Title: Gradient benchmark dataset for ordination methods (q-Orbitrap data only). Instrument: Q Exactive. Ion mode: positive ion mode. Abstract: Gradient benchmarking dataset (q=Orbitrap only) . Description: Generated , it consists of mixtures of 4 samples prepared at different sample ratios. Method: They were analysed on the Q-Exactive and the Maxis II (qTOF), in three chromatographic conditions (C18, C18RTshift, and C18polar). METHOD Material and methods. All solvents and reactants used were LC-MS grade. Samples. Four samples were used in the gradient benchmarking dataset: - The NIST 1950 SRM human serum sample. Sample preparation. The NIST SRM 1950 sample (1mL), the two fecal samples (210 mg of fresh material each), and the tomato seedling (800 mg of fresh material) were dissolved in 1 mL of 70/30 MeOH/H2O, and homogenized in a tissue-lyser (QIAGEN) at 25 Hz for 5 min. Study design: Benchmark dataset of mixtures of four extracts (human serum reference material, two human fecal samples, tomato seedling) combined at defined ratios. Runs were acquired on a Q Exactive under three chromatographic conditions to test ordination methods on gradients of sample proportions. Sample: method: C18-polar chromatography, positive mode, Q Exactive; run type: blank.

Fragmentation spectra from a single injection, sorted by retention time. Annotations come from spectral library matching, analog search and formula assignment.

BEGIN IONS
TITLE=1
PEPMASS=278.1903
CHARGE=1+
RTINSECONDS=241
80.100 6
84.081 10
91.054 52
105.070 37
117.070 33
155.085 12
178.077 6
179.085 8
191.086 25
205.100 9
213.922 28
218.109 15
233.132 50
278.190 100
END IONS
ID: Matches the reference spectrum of Amitriptyline. Formula C20H23N, ion [M+H]+, structure CN(C)CCC=C1c2ccccc2CCc2ccccc21. Compound class: Benzenoids > Dibenzocycloheptenes.

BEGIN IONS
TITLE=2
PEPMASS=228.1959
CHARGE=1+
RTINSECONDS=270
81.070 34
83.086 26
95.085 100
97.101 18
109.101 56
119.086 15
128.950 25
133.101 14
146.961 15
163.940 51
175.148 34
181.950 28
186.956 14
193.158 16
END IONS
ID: Fragments: 109.101 C8H13+, 95.085 C7H11+. Ion formula C13H26NO2+; adduct and structure open. Estimated probability 1.00.

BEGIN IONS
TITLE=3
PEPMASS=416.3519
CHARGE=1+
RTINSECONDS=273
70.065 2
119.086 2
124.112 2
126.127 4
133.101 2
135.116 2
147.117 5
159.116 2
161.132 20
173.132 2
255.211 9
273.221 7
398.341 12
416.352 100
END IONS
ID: Main product ions: 398.341 C27H44NO+, 255.211 C19H27+, 161.132 C12H17+. [M+H]+ of Tomatidine (C27H45NO2); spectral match. CC1CCC2(NC1)OC1CC3C4CCC5CC(O)CCC5(C)C4CCC3(C)C1C2C. Class: Lipids and lipid-like molecules > Steroids and steroid derivatives.

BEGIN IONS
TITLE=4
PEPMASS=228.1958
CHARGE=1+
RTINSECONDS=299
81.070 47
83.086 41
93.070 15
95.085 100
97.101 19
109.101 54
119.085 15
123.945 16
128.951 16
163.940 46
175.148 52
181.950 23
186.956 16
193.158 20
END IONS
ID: Fragment formulas: 109.101 C8H13+, 95.085 C7H11+. Ion formula C13H26NO2+; adduct and structure open. Likely class: Fatty Acyls. Estimated probability 1.00.

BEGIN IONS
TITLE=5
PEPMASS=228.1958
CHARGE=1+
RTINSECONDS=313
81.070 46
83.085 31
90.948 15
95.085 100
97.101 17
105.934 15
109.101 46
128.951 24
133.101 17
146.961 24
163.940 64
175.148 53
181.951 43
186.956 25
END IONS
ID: Fragments: 175.148 C13H19+, 109.101 C8H13+, 95.085 C7H11+, 81.070 C6H9+. Ion formula C13H26NO2+; adduct and structure open. Estimated probability 1.00.

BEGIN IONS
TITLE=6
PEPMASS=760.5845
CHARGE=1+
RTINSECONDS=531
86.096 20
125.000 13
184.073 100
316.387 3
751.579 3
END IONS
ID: Lipid: PC 34:1 (C42H82NO8P, [M+H]+).

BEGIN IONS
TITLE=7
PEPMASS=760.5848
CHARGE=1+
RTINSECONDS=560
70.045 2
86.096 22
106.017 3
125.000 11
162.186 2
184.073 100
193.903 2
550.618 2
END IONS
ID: Fragments are those of a phosphatidylcholine. Mass fits PC 34:1, C42H82NO8P, as [M+H]+.

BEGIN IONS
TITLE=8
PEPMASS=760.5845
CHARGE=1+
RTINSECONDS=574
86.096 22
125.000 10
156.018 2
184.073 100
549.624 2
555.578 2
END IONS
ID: Level 3: PC 34:1 | C42H82NO8P | [M+H]+.

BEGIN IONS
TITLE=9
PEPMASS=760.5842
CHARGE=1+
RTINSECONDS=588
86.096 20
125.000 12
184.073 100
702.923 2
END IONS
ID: Peaks explained: 184.073 C5H15NO4P+, 125.000 C2H6O4P+, 86.096 C5H12N+. Lipid: PC 34:1 (C42H82NO8P, [M+H]+).

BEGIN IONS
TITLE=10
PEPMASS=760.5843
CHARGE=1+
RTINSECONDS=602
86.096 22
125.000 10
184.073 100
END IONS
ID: [M+H]+ of PC 34:1, C42H82NO8P (rule-based lipid annotation).

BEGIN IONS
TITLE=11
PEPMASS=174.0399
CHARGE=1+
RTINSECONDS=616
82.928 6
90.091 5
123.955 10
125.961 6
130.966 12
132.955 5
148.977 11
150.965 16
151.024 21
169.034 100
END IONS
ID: Unassigned.

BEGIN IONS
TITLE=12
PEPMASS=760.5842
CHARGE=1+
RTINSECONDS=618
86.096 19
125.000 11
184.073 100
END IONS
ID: PC 34:1, C42H82NO8P, [M+H]+; phosphatidylcholine by its class-specific fragments. Only the total of carbons and double bonds is known.

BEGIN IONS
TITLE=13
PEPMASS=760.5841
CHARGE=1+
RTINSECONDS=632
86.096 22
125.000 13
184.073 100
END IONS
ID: Assigned ions: 184.073 C5H15NO4P+, 125.000 C2H6O4P+, 86.096 C5H12N+. [M+H]+ of PC 34:1, C42H82NO8P (rule-based lipid annotation).

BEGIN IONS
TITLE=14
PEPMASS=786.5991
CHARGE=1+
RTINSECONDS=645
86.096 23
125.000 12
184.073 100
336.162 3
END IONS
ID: Fragment formulas: 184.073 C5H15NO4P+, 86.096 C5H12N+. Ion formula C44H85NO8P+; adduct and structure open. Likely class: Glycerophospholipids. Estimated probability 1.00.

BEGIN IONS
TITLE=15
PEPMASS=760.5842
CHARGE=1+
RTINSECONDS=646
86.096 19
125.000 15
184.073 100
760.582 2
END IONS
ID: Fragments: 184.073 C5H15NO4P+, 125.000 C2H6O4P+, 86.096 C5H12N+. Level 3: PC 34:1 | C42H82NO8P | [M+H]+.

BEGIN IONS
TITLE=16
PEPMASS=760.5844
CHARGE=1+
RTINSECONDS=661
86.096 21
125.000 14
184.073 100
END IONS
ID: Fragments: 184.073 C5H15NO4P+, 86.096 C5H12N+. Lipid: PC 34:1 (C42H82NO8P, [M+H]+).

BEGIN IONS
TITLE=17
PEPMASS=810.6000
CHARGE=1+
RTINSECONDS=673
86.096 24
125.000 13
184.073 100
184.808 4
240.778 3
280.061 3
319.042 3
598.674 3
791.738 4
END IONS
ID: Lipid: PC 38:4 (C46H84NO8P, [M+H]+).

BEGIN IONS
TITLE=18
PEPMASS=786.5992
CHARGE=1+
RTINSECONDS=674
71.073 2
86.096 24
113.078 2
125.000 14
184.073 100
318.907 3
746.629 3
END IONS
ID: PC 36:2, C44H84NO8P, [M+H]+; phosphatidylcholine by its class-specific fragments.

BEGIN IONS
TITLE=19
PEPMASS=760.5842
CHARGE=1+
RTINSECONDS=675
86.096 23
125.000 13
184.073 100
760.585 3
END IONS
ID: Fragments are those of a phosphatidylcholine. Mass fits PC 34:1, C42H82NO8P, as [M+H]+.

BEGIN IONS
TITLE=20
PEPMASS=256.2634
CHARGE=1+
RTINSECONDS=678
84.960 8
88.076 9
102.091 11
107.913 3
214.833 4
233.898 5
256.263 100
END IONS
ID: Peaks explained: 102.091 C5H12NO+, 88.076 C4H10NO+. C16H34NO+; most likely C16H33NO as [M+H]+. No structure assigned. Estimated probability 0.93.
Ranked candidates for C16H33NO [M+H]+: 0.36 Palmitamide, CCCCCCCCCCCCCCCC(N)=O; 0.08 N-tetradecylacetamide, CCCCCCCCCCCCCCNC(C)=O; 0.05 N-(12-methyltridecyl)acetamide, CC(=O)NCCCCCCCCCCCC(C)C; 0.51 something else

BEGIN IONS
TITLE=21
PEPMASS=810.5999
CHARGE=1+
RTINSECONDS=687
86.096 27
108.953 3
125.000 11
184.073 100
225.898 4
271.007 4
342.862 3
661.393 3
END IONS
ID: Fragment formulas: 184.073 C5H15NO4P+, 125.000 C2H6O4P+, 86.096 C5H12N+. phosphatidylcholine; PC 38:4; C46H84NO8P; [M+H]+.

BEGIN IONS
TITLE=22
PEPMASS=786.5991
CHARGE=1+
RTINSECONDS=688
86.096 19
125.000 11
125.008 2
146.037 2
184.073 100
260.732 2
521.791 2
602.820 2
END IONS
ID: Level 3: PC 36:2 | C44H84NO8P | [M+H]+.

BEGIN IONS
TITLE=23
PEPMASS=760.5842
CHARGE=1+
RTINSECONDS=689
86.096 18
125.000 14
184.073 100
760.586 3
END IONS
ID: [M+H]+ of PC 34:1, C42H82NO8P (rule-based lipid annotation). Sum composition; the individual chains are not resolved.

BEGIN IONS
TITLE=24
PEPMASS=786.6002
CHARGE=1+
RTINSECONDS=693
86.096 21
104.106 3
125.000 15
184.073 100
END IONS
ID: Ion formula C44H85NO8P+; adduct and structure open. Likely class: Glycerophospholipids. Estimated probability 1.00.

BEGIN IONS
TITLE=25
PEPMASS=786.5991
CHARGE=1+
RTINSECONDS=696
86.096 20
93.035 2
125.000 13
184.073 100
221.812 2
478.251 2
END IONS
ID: Fragments are those of a phosphatidylcholine. Mass fits PC 36:2, C44H84NO8P, as [M+H]+.

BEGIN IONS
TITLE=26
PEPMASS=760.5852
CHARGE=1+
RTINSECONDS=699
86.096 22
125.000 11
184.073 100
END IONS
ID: Fragment formulas: 184.073 C5H15NO4P+, 125.000 C2H6O4P+, 86.096 C5H12N+. Level 3: PC 34:1 | C42H82NO8P | [M+H]+.

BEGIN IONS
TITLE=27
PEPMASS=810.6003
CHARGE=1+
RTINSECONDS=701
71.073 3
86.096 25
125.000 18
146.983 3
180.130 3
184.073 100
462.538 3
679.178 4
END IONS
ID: Peaks explained: 184.073 C5H15NO4P+, 125.000 C2H6O4P+, 86.096 C5H12N+. C46H85NO8P+; most likely C46H84NO8P as [M+H]+. No structure assigned. Likely class: Glycerophospholipids. Estimated probability 0.93.

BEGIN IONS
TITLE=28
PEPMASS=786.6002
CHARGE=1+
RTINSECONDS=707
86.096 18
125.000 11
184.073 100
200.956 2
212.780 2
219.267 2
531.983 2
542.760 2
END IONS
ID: Fragments: 184.073 C5H15NO4P+, 125.000 C2H6O4P+, 86.096 C5H12N+. [M+H]+ of PC 36:2, C44H84NO8P (rule-based lipid annotation). Sum composition; the individual chains are not resolved.

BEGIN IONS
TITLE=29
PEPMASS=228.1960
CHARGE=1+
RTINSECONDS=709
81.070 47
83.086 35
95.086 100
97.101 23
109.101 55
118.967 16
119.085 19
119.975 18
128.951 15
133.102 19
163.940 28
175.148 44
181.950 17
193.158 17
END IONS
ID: Ion formula C13H26NO2+; adduct and structure open. Likely class: Fatty Acyls. Estimated probability 1.00.

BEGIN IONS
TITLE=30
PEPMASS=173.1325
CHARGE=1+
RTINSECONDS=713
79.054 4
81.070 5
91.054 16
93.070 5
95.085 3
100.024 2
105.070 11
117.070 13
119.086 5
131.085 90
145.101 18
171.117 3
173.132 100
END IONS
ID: Fragment formulas: 145.101 C11H13+, 131.085 C10H11+, 117.070 C9H9+, 105.070 C8H9+, 93.070 C7H9+, 91.054 C7H7+. Ion formula C13H17+; adduct and structure open. Estimated probability 0.99.

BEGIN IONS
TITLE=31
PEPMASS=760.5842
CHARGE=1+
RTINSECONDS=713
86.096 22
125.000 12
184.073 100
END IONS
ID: [M+H]+ of PC 34:1, C42H82NO8P (rule-based lipid annotation).

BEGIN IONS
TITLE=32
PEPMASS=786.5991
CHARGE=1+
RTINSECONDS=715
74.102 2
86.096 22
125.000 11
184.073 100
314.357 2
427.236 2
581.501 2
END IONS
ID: phosphatidylcholine; PC 36:2; C44H84NO8P; [M+H]+.

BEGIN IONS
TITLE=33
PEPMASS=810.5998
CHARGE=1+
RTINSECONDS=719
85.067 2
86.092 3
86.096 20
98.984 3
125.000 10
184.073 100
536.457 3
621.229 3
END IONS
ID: Level 3: PC 38:4 | C46H84NO8P | [M+H]+.
